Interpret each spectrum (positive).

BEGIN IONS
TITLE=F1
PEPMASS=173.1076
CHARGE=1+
67.053 79 C5H7+
77.038 119 C6H5+ (C5H8N2 lost)
104.049 52
106.065 60 C7H8N+ (C4H5N lost)
117.058 45 C8H7N+•
118.068 52
130.065 90 C9H8N+ (C2H5N lost)
144.068 76 C9H8N2+•
144.081 55 C10H10N+ (CH3N lost)
173.107 999 C11H13N2+ precursor
END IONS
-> The ion is C11H13N2+. Confidence 0.98. Observed at 27.1 min.

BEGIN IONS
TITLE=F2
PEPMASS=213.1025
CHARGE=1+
93.058 63
116.049 69
142.067 96
155.061 155 C10H7N2+ (C3H6O lost)
168.067 110
169.076 589 C11H9N2+ (C2H4O lost)
170.084 652 C11H10N2+•
198.079 290 C12H10N2O+•
205.117 73
213.102 999 C13H13N2O+ precursor
END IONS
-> Formula C13H12N2O, ion [M+H]+. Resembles Harmine (COc1ccc2c(c1)[nH]c1c(C)nccc12) but not peak for peak; possibly an isomer. Compound class: Harmala alkaloids. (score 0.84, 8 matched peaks). Observed at 27.1 min.

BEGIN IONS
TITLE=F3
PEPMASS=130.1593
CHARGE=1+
46.065 54 C2H8N+ (C6H12 lost)
56.048 27
59.060 238
60.043 122
62.929 31
83.059 100
86.095 36
88.111 999 C5H14N+ (C3H6 lost)
89.117 40
130.159 702 C8H20N+ precursor
END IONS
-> The ion is C8H20N+. Likely class: Organonitrogen compounds. Confidence 0.99. Observed at 27.1 min.

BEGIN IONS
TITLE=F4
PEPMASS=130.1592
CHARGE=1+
46.065 77 C2H8N+ (C6H12 lost)
59.060 370
60.044 130
74.096 33
83.060 79
86.096 88 C5H12N+ (C3H8 lost)
88.112 999 C5H14N+ (C3H6 lost)
89.115 80
90.010 49
130.159 569 C8H20N+ precursor
END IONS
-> The ion is C8H20N+. Likely class: Organonitrogen compounds. Confidence 0.99. Observed at 27.2 min.

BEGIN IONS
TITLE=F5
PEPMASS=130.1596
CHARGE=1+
46.064 173 C2H8N+ (C6H12 lost)
57.070 61 C4H9+ (C4H11N lost)
59.060 260
60.063 48
61.049 67
83.060 73
87.056 40
88.111 999 C5H14N+ (C3H6 lost)
89.119 51
130.159 619 C8H20N+ precursor
END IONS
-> The ion is C8H20N+. Likely class: Organonitrogen compounds. Confidence 0.99. Observed at 27.2 min.

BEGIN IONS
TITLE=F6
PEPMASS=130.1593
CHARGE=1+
46.064 102
57.068 62
59.060 230
60.044 111
74.099 36
83.059 75
88.088 37
88.112 999 C5H14N+ (C3H6 lost)
89.116 105
130.160 976 C8H20N+ precursor
END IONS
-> The ion is C8H20N+. Likely class: Organonitrogen compounds. Confidence 0.99. Observed at 27.2 min.

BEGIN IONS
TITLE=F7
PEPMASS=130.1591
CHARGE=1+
46.064 139
59.059 344
60.043 141
60.063 53
74.098 27
83.060 75
86.095 87
88.112 999 C5H14N+ (C3H6 lost)
89.116 64
130.160 738 C8H20N+ precursor
END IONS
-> The ion is C8H20N+. Likely class: Organonitrogen compounds. Confidence 0.99. Observed at 27.2 min.

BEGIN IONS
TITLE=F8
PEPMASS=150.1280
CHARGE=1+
77.038 51 C6H5+ (C4H11N lost)
92.049 75 C6H6N+ (C4H10 lost)
105.045 47
106.065 193 C7H8N+ (C3H8 lost)
107.074 47 C7H9N+•
108.901 80
120.081 114 C8H10N+ (C2H6 lost)
134.097 117 C9H12N+ (CH4 lost)
135.104 341 C9H13N+•
150.129 999 C10H16N+ precursor
END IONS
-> The ion is C10H16N+. Confidence 0.99. Observed at 27.2 min.

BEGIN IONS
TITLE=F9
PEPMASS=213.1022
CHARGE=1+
115.055 108 C9H7+ (C4H6N2O lost)
144.071 110
144.081 164 C10H10N+ (C3H3NO lost)
145.071 70
155.061 200 C10H7N2+ (C3H6O lost)
168.068 90
169.077 999 C11H9N2+ (C2H4O lost)
170.084 625 C11H10N2+•
198.079 549 C12H10N2O+•
213.104 867 C13H13N2O+ precursor
END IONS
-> Putatively Harmine (C13H12N2O, [M+H]+): COc1ccc2c(c1)[nH]c1c(C)nccc12 A positional isomer or stereoisomer could give the same spectrum. Class: Harmala alkaloids. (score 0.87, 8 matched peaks). Observed at 27.3 min.

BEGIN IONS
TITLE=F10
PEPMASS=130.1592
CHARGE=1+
46.064 263 C2H8N+ (C6H12 lost)
57.069 38
60.043 52
70.073 35
74.095 39
88.111 999 C5H14N+ (C3H6 lost)
89.117 41
103.063 21
116.970 37
130.160 575 C8H20N+ precursor
END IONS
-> The ion is C8H20N+. Likely class: Organonitrogen compounds. Confidence 1.00. Observed at 27.4 min.

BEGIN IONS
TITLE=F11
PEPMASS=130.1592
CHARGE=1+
46.064 177
57.070 15
61.928 19
77.999 16
83.996 16
86.097 27
88.112 999 C5H14N+ (C3H6 lost)
89.118 19
100.076 17
130.159 349 C8H20N+ precursor
END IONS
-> The ion is C8H20N+. Likely class: Organonitrogen compounds. Confidence 1.00. Observed at 27.4 min.

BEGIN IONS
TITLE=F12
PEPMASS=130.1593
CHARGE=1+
46.064 124
57.070 35
86.097 23
87.099 15
88.112 999 C5H14N+ (C3H6 lost)
88.932 29
89.117 29
99.010 18
126.967 24
130.160 597 C8H20N+ precursor
END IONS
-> The ion is C8H20N+. Likely class: Organonitrogen compounds. Confidence 1.00. Observed at 27.4 min.

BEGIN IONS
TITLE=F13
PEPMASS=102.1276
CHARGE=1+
58.065 232 C3H8N+ (C3H8 lost)
61.006 141
68.998 182
72.080 273 C4H10N+ (C2H6 lost)
72.936 69
74.097 138 C4H12N+ (C2H4 lost)
102.128 999 C6H16N+ precursor
END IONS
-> Likely formula C6H15N ([M+H]+, ion C6H16N+). Likely class: Organonitrogen compounds. Confidence 0.98. Observed at 27.5 min.
Structure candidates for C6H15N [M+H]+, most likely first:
  Triethylamine, CCN(CC)CC 43%
  hexylamine, CCCCCCN 16%
  2-hexanamine, CCCCC(C)N 8%
  other 33%

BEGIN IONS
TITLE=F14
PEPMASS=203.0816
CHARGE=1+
104.050 64 C7H6N+ (C4H5NO2 lost)
113.036 81
130.041 58
130.052 69
145.023 67
146.115 76
159.969 69
185.071 999 C11H9N2O+ (H2O lost)
186.075 161
203.081 285 C11H11N2O2+ precursor
END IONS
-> Likely formula C11H10N2O2 ([M+H]+, ion C11H11N2O2+). Confidence 0.97. Observed at 27.5 min.
Structure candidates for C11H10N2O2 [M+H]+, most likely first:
  Vasicinone, O=c1c2ccccc2nc2n1CCC2O 34%
  2-methylidene-7-(1-oxidoaziridin-1-ium-1-yl)-1H-indol-3-one, C=C1Nc2c(cccc2[N+]2([O-])CC2)C1=O 3%
  other 63%

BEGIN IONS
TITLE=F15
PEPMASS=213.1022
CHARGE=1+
78.982 93
104.956 89
114.044 93
115.971 109
150.963 96
169.076 541 C11H9N2+ (C2H4O lost)
170.084 414 C11H10N2+•
198.078 275 C12H10N2O+•
199.080 109
213.103 999 C13H13N2O+ precursor
END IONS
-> Likely formula C13H12N2O ([M+H]+, ion C13H13N2O+). Confidence 0.90. Observed at 28.4 min.
Structure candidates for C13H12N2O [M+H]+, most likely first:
  Harmine, COc1ccc2c(c1)[nH]c1c(C)nccc12 34%
  6-Methoxyharman, COc1ccc2[nH]c3c(C)nccc3c2c1 9%
  7-methoxy-1-methyl-2H-pyrido[3,4-b]indole, COc1ccc2c3cc[nH]c(C)c-3nc2c1 5%
  other 52%

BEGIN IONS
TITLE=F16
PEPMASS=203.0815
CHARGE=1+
65.038 68 C5H5+
77.037 94
115.054 72 C9H7+ (C2H4N2O2 lost)
130.040 109
130.067 116
141.048 72
166.959 96
185.071 999 C11H9N2O+ (H2O lost)
186.076 163
203.082 540 C11H11N2O2+ precursor
END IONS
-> Likely formula C11H10N2O2 ([M+H]+, ion C11H11N2O2+). Confidence 0.96. Observed at 29.5 min.
Structure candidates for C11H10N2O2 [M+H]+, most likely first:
  Vasicinone, O=c1c2ccccc2nc2n1CCC2O 25%
  1,5-diaminonaphthalene-2-carboxylic acid, Nc1cccc2c(N)c(C(=O)O)ccc12 7%
  other 68%

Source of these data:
Organism or sample type: Pseudomonas aeruginosa
Instrument: timsTOF Pro
Strain: isolate F1959
Extract: methanol
Material: bacterial cell pellet
Medium: LB medium
Method: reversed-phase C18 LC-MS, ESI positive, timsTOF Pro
Time: grown to OD600 about 2
Data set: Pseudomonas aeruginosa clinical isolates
Tags: Pseudomonas aeruginosa
